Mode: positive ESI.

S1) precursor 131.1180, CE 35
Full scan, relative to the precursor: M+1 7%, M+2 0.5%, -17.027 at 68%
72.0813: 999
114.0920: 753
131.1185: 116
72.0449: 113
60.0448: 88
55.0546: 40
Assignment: [M+H]+, C6H14N2O, CC(=O)NCCCCN, N-acetylputrescine [level 2]. Observed at 6.6 min.

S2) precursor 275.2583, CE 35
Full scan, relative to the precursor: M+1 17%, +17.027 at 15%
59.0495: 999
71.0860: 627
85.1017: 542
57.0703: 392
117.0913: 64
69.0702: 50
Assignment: Ion C16H35O3+, likely [M+H]+ of C16H34O3; structure open. Observed at 6.7 min.
Chance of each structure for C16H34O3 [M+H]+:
1-(1-decoxypropan-2-yloxy)propan-2-ol, CCCCCCCCCCOCC(C)OCC(C)O (11%)
CC(C)CCCC(C)CCOCC(C)OCC(C)O (in silico) (8%)
none of these (81%)

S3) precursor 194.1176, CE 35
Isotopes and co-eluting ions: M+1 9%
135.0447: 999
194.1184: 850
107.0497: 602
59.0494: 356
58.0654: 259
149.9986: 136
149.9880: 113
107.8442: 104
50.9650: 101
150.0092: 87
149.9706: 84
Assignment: Composition C11H16NO2+; not identified further. Observed at 6.5 min.
Chance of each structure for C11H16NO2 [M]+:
(4-carboxyphenyl)methyl-trimethylazanium, C[N+](C)(C)Cc1ccc(C(=O)O)cc1 (33%)
none of these (67%)

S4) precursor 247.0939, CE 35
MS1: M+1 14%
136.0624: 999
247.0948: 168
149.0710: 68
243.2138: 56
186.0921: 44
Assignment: Composition C10H11N6O2+; not identified further. Observed at 6.6 min.
Chance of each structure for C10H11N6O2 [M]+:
COc1cc(C[n+]2cnc(N)c3[nH]cnc32)on1 (10%)
none of these (90%)

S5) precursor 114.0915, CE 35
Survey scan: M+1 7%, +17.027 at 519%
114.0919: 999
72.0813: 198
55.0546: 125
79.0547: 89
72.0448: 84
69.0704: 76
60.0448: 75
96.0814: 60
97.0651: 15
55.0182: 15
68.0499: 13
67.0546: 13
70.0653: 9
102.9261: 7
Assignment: Composition C6H12NO+; not identified further. Observed at 6.7 min.

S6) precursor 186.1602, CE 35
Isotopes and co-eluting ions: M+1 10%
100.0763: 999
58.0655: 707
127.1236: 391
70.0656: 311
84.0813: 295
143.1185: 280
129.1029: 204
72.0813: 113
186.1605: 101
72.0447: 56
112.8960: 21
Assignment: Ion C9H20N3O+, likely [M+H]+ of C9H19N3O; structure open. Observed at 6.7 min.

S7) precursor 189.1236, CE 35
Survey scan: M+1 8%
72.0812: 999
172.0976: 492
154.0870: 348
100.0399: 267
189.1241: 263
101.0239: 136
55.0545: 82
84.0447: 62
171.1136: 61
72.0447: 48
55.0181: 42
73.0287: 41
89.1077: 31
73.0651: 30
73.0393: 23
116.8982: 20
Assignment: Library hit: C(N)CCCNC(=O)CCC(=O)O; C8H16N2O3; [M+H]+. Observed at 6.5 min.

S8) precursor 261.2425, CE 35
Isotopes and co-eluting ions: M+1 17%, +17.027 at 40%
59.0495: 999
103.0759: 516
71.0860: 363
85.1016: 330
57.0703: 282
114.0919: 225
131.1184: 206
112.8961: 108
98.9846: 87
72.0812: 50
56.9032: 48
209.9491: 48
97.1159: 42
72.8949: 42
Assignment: Ion C15H33O3+, likely [M+H]+ of C15H32O3; structure open. Observed at 6.7 min.
Chance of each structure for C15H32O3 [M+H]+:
1-[2-(2-methoxyethoxy)ethoxy]decane, CCCCCCCCCCOCCOCCOC (45%)
none of these (55%)

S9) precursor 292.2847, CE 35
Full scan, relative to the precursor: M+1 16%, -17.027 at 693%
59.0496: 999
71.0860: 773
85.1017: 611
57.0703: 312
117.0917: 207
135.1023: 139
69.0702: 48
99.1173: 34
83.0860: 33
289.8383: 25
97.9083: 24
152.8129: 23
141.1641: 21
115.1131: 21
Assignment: Ion C16H38NO3+, likely [M+NH4]+ of C16H34O3; structure open. Observed at 6.6 min.

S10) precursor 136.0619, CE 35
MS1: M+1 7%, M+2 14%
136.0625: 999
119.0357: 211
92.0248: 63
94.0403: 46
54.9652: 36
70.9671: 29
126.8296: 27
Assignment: Composition C5H6N5+; not identified further. Observed at 6.6 min.

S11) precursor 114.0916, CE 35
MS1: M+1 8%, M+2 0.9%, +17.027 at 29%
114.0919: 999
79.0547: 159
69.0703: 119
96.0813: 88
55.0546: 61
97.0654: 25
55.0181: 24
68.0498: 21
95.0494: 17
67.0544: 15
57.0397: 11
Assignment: Composition C6H12NO+; not identified further. Observed at 6.5 min.

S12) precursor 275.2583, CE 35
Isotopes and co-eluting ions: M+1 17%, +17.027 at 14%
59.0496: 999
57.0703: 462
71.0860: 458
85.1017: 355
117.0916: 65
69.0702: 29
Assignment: Ion C16H35O3+, likely [M+H]+ of C16H34O3; structure open. Observed at 6.6 min.
Chance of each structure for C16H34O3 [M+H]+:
1-(1-decoxypropan-2-yloxy)propan-2-ol, CCCCCCCCCCOCC(C)OCC(C)O (11%)
CC(C)CCCC(C)CCOCC(C)OCC(C)O (in silico) (8%)
none of these (81%)

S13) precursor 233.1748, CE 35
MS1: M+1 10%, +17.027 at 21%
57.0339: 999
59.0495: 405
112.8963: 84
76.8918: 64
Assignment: Composition C12H25O4+; not identified further. Observed at 6.6 min.
Chance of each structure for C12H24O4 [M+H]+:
3-[3-(3-prop-2-enoxypropoxy)propoxy]propan-1-ol, C=CCOCCCOCCCOCCCO (10%)
none of these (90%)

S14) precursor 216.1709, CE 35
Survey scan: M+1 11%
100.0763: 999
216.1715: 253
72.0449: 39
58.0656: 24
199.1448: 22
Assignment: Composition C10H22N3O2+; not identified further. Observed at 6.6 min.

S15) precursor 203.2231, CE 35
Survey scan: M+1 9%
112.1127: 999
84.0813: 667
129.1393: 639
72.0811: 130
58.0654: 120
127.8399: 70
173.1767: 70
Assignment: Neutral formula C10H26N4 ([M+H]+); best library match Spermine, SMILES NCCCNCCCCNCCCN. Observed at 6.6 min.

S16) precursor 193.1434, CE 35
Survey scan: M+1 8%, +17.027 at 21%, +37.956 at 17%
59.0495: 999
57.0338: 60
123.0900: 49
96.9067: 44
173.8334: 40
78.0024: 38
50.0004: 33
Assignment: Composition C9H21O4+; not identified further. Observed at 6.7 min.
Chance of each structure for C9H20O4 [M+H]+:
2-[2-(2-hydroxypropoxy)propoxy]propan-1-ol, CC(O)COC(C)COC(C)CO (26%)
CC(CO)OCCCOCCCO (in silico) (4%)
none of these (70%)

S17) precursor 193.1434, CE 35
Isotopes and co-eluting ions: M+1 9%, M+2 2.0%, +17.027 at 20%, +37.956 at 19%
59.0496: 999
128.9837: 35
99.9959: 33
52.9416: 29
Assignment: Composition C9H21O4+; not identified further. Observed at 6.5 min.

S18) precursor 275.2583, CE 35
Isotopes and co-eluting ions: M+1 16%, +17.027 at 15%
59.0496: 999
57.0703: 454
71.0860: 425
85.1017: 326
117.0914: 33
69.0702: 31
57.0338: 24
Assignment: Ion C16H35O3+, likely [M+H]+ of C16H34O3; structure open. Observed at 6.5 min.
Chance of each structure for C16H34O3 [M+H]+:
1-(1-decoxypropan-2-yloxy)propan-2-ol, CCCCCCCCCCOCC(C)OCC(C)O (11%)
CC(C)CCCC(C)CCOCC(C)OCC(C)O (in silico) (8%)
none of these (81%)

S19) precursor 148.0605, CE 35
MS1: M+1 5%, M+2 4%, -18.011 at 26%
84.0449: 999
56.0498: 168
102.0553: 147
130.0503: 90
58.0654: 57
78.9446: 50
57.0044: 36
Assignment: glutamic acid, NC(CCC(=O)O)C(=O)O; C5H9NO4, [M+H]+. No standard was run. Class: Carboxylic acids and derivatives. Observed at 6.5 min.
Chance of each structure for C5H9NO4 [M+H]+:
glutamic acid, NC(CCC(=O)O)C(=O)O (92%)
none of these (8%)

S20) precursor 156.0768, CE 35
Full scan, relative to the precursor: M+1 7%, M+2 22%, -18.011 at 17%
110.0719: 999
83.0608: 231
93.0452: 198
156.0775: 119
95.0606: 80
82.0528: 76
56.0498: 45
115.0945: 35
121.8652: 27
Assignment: [M+H]+ of histidine (C6H9N3O2); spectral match. NC(Cc1cnc[nH]1)C(=O)O. (Organic acids and derivatives > Carboxylic acids and derivatives). Observed at 6.5 min.

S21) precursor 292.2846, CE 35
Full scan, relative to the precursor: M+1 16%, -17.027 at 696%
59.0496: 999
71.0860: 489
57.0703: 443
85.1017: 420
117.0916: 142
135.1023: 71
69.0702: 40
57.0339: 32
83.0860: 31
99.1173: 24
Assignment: Ion C16H38NO3+, likely [M+NH4]+ of C16H34O3; structure open. Observed at 6.6 min.

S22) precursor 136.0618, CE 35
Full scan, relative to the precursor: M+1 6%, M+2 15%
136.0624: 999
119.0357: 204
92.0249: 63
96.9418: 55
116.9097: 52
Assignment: Composition C5H6N5+; not identified further. Class: Imidazopyrimidines. May be an in-source fragment. Observed at 6.7 min.

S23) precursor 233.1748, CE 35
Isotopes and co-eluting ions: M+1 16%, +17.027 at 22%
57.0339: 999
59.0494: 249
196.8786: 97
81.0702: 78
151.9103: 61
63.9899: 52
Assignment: Composition C12H25O4+; not identified further. Observed at 6.7 min.
Chance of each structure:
C=CCOCC(C)OCC(C)OCC(C)O as [M+H]+ (5%)
Tetrapropylene glycol, CC(O)COC(C)COC(C)COC(C)CO as [M+H-H2O]+ (5%)
none of these (90%)

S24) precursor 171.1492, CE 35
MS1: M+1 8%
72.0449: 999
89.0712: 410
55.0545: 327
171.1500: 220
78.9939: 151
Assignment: Ion C9H19N2O+, likely [M+H]+ of C9H18N2O; structure open. Observed at 6.6 min.
Chance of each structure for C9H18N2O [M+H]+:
3-Cyclohexyl-1,1-dimethylurea, CN(C)C(=O)NC1CCCCC1 (29%)
N,N,4,4,6-pentamethyl-5,6-dihydro-1,3-oxazin-2-amine, CC1CC(C)(C)N=C(N(C)C)O1 (4%)
none of these (67%)

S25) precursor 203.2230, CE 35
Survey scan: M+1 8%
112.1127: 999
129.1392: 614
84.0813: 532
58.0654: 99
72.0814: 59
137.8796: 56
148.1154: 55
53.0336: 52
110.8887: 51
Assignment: Level 2: Spermine | C10H26N4 | [M+H]+ | NCCCNCCCCNCCCN. Class: Organonitrogen compounds. Observed at 6.7 min.

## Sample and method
Species: Vibrio cholerae
Mass spectrometer: Thermo Fusion Orbitrap
Method: hilic pos
Material: bacterial cells
Strain: N16961 background
Sample: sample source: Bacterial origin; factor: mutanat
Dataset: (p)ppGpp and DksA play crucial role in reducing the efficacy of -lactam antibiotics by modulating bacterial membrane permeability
